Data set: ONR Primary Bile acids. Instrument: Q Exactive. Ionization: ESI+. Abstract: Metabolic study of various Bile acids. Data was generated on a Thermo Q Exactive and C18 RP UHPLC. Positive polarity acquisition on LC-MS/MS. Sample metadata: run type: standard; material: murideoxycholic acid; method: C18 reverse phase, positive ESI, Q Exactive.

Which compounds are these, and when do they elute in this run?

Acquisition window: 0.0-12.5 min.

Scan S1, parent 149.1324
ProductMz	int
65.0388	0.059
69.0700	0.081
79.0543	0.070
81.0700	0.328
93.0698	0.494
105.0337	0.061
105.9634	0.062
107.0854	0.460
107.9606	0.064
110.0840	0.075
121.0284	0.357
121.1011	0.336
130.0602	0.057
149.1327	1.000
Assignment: Peaks explained: 121.1011 C9H13+, 107.0854 C8H11+, 93.0698 C7H9+. Composition C11H17+; not identified further. Elutes at 7.5 min.

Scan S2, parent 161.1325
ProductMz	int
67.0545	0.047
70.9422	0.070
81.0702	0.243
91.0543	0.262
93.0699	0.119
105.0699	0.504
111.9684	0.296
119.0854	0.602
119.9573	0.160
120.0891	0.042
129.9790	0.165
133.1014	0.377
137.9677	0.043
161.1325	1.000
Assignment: Peaks explained: 133.1014 C10H13+, 119.0854 C9H11+, 105.0699 C8H9+, 91.0543 C7H7+. Composition C12H17+; not identified further. Elutes at 8.6 min.
Chance of each structure for C12H18O [M+H-H2O]+: CC1(C)C2CC=C(C3(O)CC3)C1C2 0.06; 2-ethenyl-6-ethylidenebicyclo[2.2.2]octan-2-ol, C=CC1(O)CC2CCC1C(=CC)C2 0.06; other 0.88

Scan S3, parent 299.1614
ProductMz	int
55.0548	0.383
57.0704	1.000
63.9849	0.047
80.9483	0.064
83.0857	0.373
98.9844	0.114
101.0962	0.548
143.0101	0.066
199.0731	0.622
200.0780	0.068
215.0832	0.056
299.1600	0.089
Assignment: Peaks explained: 199.0731 C6H16O5P+, 101.0962 C6H13O+, 57.0704 C4H9+, 55.0548 C4H7+. Neutral formula C12H27O6P ([M+H]+); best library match Bis(2-butoxyethyl) hydrogen phosphate, SMILES CCCCOCCOP(=O)(O)OCCOCCCC. Elutes at 6.5 min.

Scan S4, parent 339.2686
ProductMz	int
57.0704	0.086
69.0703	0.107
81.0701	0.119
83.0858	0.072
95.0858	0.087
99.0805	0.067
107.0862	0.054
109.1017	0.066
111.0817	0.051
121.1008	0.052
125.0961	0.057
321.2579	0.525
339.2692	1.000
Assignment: Fragment formulas: 321.2579 C24H33+, 95.0858 C7H11+, 83.0858 C6H11+, 81.0701 C6H9+, 69.0703 C5H9+, 57.0704 C4H9+. Level 4: C24H35O+. Elutes at 8.6 min.

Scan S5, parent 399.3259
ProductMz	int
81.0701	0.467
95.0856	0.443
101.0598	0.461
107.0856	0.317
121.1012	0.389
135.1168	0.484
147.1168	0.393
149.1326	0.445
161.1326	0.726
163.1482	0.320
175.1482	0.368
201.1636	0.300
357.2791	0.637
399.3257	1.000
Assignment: Fragments: 357.2791 C24H37O2+, 161.1326 C12H17+. Composition C27H43O2+; not identified further. Class: Steroids and steroid derivatives. Elutes at 6.6 min.

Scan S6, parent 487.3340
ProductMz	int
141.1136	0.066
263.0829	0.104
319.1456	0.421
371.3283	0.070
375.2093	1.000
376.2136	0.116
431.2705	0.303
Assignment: Assigned ions: 431.2705 C26H40O3P+, 375.2093 C22H32O3P+, 319.1456 C18H24O3P+. Ion C30H48O3P+, likely [M+H]+ of C30H47O3P; structure open. Class: Benzene and substituted derivatives. Elutes at 9.2 min.
Chance of each structure for C30H47O3P [M+H]+: CCP(=O)(Oc1ccc(C(C)(C)C)cc1C(C)(C)C)Oc1ccc(C(C)(C)C)cc1C(C)(C)C (in silico) 0.08; bis(2,4-ditert-butyl-6-methylphenyl) hydrogen phosphite, Cc1cc(C(C)(C)C)cc(C(C)(C)C)c1OP(O)Oc1c(C)cc(C(C)(C)C)cc1C(C)(C)C 0.06; bis(2,4-ditert-butylphenyl) ethyl phosphite, CCOP(Oc1ccc(C(C)(C)C)cc1C(C)(C)C)Oc1ccc(C(C)(C)C)cc1C(C)(C)C 0.04; bis(2,6-ditert-butyl-4-methylphenyl) hydrogen phosphite, Cc1cc(C(C)(C)C)c(OP(O)Oc2c(C(C)(C)C)cc(C)cc2C(C)(C)C)c(C(C)(C)C)c1 0.04; other 0.78

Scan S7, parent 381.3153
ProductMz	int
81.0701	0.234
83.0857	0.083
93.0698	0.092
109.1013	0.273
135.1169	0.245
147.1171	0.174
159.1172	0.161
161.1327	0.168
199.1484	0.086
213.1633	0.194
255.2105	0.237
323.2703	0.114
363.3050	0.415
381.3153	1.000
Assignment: Main product ions: 363.3050 C27H39+, 255.2105 C19H27+, 135.1169 C10H15+, 109.1013 C8H13+. Composition C27H41O+; not identified further. Class: Steroids and steroid derivatives. Elutes at 6.1 min.

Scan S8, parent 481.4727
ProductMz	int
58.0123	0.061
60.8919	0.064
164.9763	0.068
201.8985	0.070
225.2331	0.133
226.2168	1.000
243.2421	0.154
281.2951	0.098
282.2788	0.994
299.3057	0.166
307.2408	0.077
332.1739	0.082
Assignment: Assigned ions: 299.3057 C18H39N2O+, 282.2788 C18H36NO+, 226.2168 C14H28NO+, 225.2331 C14H29N2+. Ion C30H61N2O2+, likely [M+H]+ of C30H60N2O2; structure open. Elutes at 9.7 min.
Chance of each structure for C30H60N2O2 [M+H]+: CCCCCCCCCCCCCCCC(=O)NCCNC(=O)CCCCCCCCCCC (in silico) 0.18; other 0.82

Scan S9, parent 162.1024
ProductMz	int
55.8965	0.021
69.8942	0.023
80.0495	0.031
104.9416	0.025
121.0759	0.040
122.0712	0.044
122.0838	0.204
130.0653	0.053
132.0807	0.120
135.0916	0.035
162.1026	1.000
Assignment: Main product ions: 135.0916 C8H11N2+, 122.0712 C6H8N3+, 121.0759 C7H9N2+. Tentative composition C9H12N3+. Elutes at 11.7 min.
Chance of each structure for C9H11N3 [M+H]+: 3-[methyl(pyridin-4-yl)amino]propanenitrile, CN(CCC#N)c1ccncc1 0.15; other 0.85

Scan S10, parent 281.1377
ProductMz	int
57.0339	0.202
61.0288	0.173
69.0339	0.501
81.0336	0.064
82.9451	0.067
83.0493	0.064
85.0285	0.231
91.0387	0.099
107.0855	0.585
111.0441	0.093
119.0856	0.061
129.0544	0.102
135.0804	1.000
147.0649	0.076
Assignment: Fragment formulas: 135.0804 C9H11O+, 107.0855 C8H11+. Composition C15H21O5+; not identified further. Elutes at 5.6 min.
Chance of each structure for C15H22O6 [M+H-H2O]+: Cc1ccc(C2OC(CO)C(O)C(C(O)CO)O2)cc1C 0.27; Cc1ccc(C2OCC(O)C(C(O)C(O)CO)O2)cc1C 0.09; Cc1ccc(C2OCC(O)C(C(O)C(O)CO)O2)c(C)c1 0.07; other 0.57

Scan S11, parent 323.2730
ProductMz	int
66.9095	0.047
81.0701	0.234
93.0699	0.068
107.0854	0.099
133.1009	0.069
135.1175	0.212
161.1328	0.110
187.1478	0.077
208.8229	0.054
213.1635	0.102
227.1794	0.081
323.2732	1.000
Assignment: Tentative composition C24H35+. Elutes at 5.5 min.

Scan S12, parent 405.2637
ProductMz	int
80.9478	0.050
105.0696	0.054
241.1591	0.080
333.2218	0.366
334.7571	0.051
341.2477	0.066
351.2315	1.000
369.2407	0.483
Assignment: Main product ions: 351.2315 C24H31O2+, 341.2477 C23H33O2+, 333.2218 C24H29O+, 241.1591 C17H21O+. Ion C24H37O5+, likely [M+H]+ of C24H36O5; structure open. Class: Steroids and steroid derivatives. Elutes at 5.4 min.
Chance of each structure for C24H36O5 [M+H]+: 6,7-diketolithocholic acid, CC(CCC(=O)O)C1CCC2C3C(=O)C(=O)C4CC(O)CCC4(C)C3CCC12C 0.20; 3alpha,12alpha-Dihydroxy-6-oxo-5beta-chol-7-en-24-oic Acid, CC(CCC(=O)O)C1CCC2C3=CC(=O)C4CC(O)CCC4(C)C3CC(O)C21C 0.12; 7alpha,12alpha-dihydroxy-3-oxochol-4-en-24-oate, CC(CCC(=O)O)C1CCC2C3C(O)CC4=CC(=O)CCC4(C)C3CC(O)C12C 0.08; 2beta,3beta-Dihydroxy-6-oxo-5alpha-chol-7-en-24-oic acid, CC(CCC(=O)O)C1CCC2C3=CC(=O)C4CC(O)C(O)CC4(C)C3CCC21C 0.05; CC(CCC(=O)O)C1CCC2C3C(O)CC4=CC(=O)CCC4(C)C3(O)CCC12C 0.04; other 0.51

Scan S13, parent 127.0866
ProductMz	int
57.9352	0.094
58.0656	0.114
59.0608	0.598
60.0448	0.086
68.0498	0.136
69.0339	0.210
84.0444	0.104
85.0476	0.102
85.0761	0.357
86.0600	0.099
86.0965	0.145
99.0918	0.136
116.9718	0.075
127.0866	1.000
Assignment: Peaks explained: 85.0761 C4H9N2+, 59.0608 C2H7N2+. Ion C6H11N2O+, likely [M+H]+ of C6H10N2O; structure open. Elutes at 11.8 min.
Chance of each structure for C6H10N2O [M+H]+: 2,4-dimethyl-4,5-dihydro-1H-pyrimidin-6-one, CC1=NC(C)CC(=O)N1 0.45; 2-methyl-1,4,5,6-tetrahydro-1,3-diazepin-7-one, CC1=NCCCC(=O)N1 0.06; other 0.49

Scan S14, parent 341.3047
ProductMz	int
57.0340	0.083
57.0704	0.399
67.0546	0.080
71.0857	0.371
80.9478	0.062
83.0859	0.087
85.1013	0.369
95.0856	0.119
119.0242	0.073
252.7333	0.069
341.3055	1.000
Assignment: Main product ions: 95.0856 C7H11+, 85.1013 C6H13+, 83.0859 C6H11+, 71.0857 C5H11+, 57.0704 C4H9+, 57.0340 C3H5O+. Composition C21H41O3+; not identified further. Class: Glycerolipids. Elutes at 8.4 min.
